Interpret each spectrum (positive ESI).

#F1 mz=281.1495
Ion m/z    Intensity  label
96.0806    261        C6H10N+
122.0714   291
124.0758   1019       C7H10NO+
147.0912   191        C9H11N2+
152.0705   230        C8H10NO2+
165.1030   193        C9H13N2O+
168.1018   269        C9H14NO2+
176.1072   332        C11H14NO+
177.1026   203        C10H13N2O+
193.1337   539        C11H17N2O+ (loss of C3H4O3)
195.1122   306        C10H15N2O2+ (loss of C4H6O2)
207.1135   192        C11H15N2O2+ (loss of C3H6O2)
218.1183   193        C13H16NO2+ (loss of CH5NO2)
219.1495   345        C13H19N2O+ (loss of CH2O3)
224.1285   235        C12H18NO3+ (loss of C2H3NO)
235.1445   484        C13H19N2O2+ (loss of CH2O2)
236.1284   211        C13H18NO3+ (loss of CH3NO)
237.1230   269        C12H17N2O3+ (loss of C2H4O)
245.1290   898        C14H17N2O2+ (loss of 2 H2O)
263.1393   2309       C14H19N2O3+ (loss of H2O)
264.1228   285        C14H18NO4+ (loss of NH3)
281.1497   9999       C14H21N2O4+ precursor
What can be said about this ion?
The ion is C14H21N2O4+. Confidence 0.96. Eluted at 2.7 min.

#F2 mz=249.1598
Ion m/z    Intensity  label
186.1279   304
188.1440   377
203.1181   399
214.1225   884        C14H16NO+ (loss of H2O + NH3)
231.1160   754
231.1492   9999       C14H19N2O+ (loss of H2O)
249.1599   3520       C14H21N2O2+ precursor
Which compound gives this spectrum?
The ion is C14H21N2O2+. Confidence 1.00. Eluted at 2.5 min.

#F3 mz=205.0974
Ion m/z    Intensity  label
118.0652   987        C8H8N+ (loss of C3H5NO2)
132.0808   479        C9H10N+ (loss of C2H3NO2)
144.0809   1214       C10H10N+ (loss of CH3NO2)
146.0601   7851       C9H8NO+ (loss of C2H5NO)
159.0918   873        C10H11N2+ (loss of CH2O2)
170.0602   424        C11H8NO+ (loss of H2O + NH3)
188.0706   9999       C11H10NO2+ (loss of NH3)
205.0972   1282       C11H13N2O2+ precursor
Annotation?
[M+H]+, C11H12N2O2, NC(Cc1c[nH]c2ccccc12)C(=O)O, Tryptophan [level 2] The spectrum does not separate it from O=C(O)CNCc1c[nH]c2ccccc12. Eluted at 2.6 min.

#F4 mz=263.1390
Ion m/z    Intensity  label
93.0700    73         C7H9+
95.0492    68         C6H7O+
124.0757   78         C7H10NO+
134.0604   120        C8H8NO+
176.1069   1388       C11H14NO+ (loss of C3H5NO2)
199.1237   80         C13H15N2+ (loss of CH2O2 + H2O)
200.1066   189        C13H14NO+ (loss of CH5NO2)
201.1388   200        C13H17N2+ (loss of CH2O3)
202.1229   203        C13H16NO+ (loss of CH3NO2)
203.1186   65         C12H15N2O+ (loss of C2H4O2)
217.0982   65
217.1343   309        C13H17N2O+ (loss of CH2O2)
218.1176   222        C13H16NO2+ (loss of CH3NO)
219.1489   320        C13H19N2O+ (loss of CO2)
227.1179   463        C14H15N2O+ (loss of 2 H2O)
235.1441   156        C13H19N2O2+ (loss of CO)
245.0919   111
245.1286   1432       C14H17N2O2+ (loss of H2O)
245.1663   113
246.1129   304        C14H16NO3+ (loss of NH3)
246.1486   671
263.1394   9999       C14H19N2O3+ precursor
Best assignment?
The ion is C14H19N2O3+. Confidence 0.99. Eluted at 2.8 min.

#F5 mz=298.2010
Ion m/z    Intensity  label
83.0856    103        C6H11+
84.0807    95         C5H10N+
88.0392    80         C3H6NO2+
93.0700    92         C7H9+
95.0856    192        C7H11+
126.0550   594        C6H8NO2+
137.0960   88         C9H13O+
168.1015   562        C9H14NO2+
186.1126   994        C9H16NO3+
200.1273   361        C10H18NO3+ (loss of C6H10O)
203.0811   115
234.1854   531        C15H24NO+ (loss of CH2O2 + H2O)
235.1080   479
252.1956   300        C15H26NO2+ (loss of CH2O2)
253.1189   91
262.1452   80
280.1204   82
280.1586   252
280.1902   1579       C16H26NO3+ (loss of H2O)
281.1132   89
281.1479   100
298.2008   9999       C16H28NO4+ precursor
Best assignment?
The ion is C16H28NO4+. Confidence 0.91. Eluted at 2.5 min.

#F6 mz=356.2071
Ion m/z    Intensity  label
81.0337    208        C5H5O+
83.0493    89         C5H7O+
85.0286    530        C4H5O2+
97.0285    94         C5H5O2+
99.0441    252        C5H7O2+
101.0601   84         C5H9O2+
109.0285   326        C6H5O2+
111.0441   220        C6H7O2+
117.0547   1726       C5H9O3+
124.0758   85         C7H10NO+
127.0389   1040       C6H7O3+
133.0492   300        C5H9O4+
135.0650   749        C5H11O4+
143.0707   91         C7H11O3+
145.0497   366        C6H9O4+
187.0601   1218       C8H11O5+
205.0707   1254       C8H13O6+
218.1544   67
226.1437   72         C12H20NO3+
282.1689   561
338.1973   146        C18H28NO5+ (loss of H2O)
356.2069   9999       C18H30NO6+ precursor
Annotation?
Best ion formula, uncertain: C18H30NO6+. Confidence 0.90. Eluted at 2.5 min.

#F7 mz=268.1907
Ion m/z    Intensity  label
81.0701    60         C6H9+
84.0809    134        C5H10N+
86.0966    62         C5H12N+
105.0699   58
109.0646   115        C7H9O+
124.0758   58
140.0818   232
152.0816   178
182.1537   61         C11H20NO+ (loss of C4H6O2)
190.1226   60         C12H16NO+ (loss of C3H10O2)
194.0931   120
206.1174   62         C12H16NO2+ (loss of C3H10O)
208.1335   62         C12H18NO2+ (loss of C3H8O)
208.1700   62         C13H22NO+ (loss of C2H4O2)
223.1086   126
223.1436   62
232.1336   98
250.1453   188
250.1524   190
250.1801   1487       C15H24NO2+ (loss of H2O)
251.1387   260
268.1908   9999       C15H26NO3+ precursor
Annotation?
The ion is C15H26NO3+. Confidence 0.92. Eluted at 2.8 min.

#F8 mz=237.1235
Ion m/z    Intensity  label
105.0700   316        C8H9+
109.0647   389        C7H9O+
119.0857   277        C9H11+
125.0599   316        C7H9O2+
131.0857   271        C10H11+
149.0962   291        C10H13O+ (loss of C2H4N2O2)
150.0912   564        C9H12NO+ (loss of C3H5NO2)
164.0706   381        C9H10NO2+ (loss of C3H7NO)
172.0995   571
174.0915   354        C11H12NO+ (loss of CH5NO2)
176.1071   360        C11H14NO+ (loss of CH3NO2)
177.0890   434
178.0863   298        C10H12NO2+ (loss of C2H5NO)
191.1181   1047       C11H15N2O+ (loss of CH2O2)
192.1016   950        C11H14NO2+ (loss of CH3NO)
193.1336   294        C11H17N2O+ (loss of CO2)
195.1137   534        C10H15N2O2+ (loss of C2H2O)
201.1387   1451
219.1138   5781       C12H15N2O2+ (loss of H2O)
219.1489   5029
220.0985   1013
237.1236   9999       C12H17N2O3+ precursor
Which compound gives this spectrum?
The ion is C12H17N2O3+. Confidence 0.99. Eluted at 2.8 min.

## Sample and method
Source given for the study: environmental samples
MS platform: Q Exactive
Preparation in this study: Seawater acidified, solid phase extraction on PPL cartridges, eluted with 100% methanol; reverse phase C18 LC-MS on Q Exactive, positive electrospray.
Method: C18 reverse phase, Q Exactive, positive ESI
Extract: solid phase extraction (PPL), methanol
Material: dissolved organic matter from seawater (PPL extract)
Dataset: Lab ETNP 2017 and 2018
MassIVE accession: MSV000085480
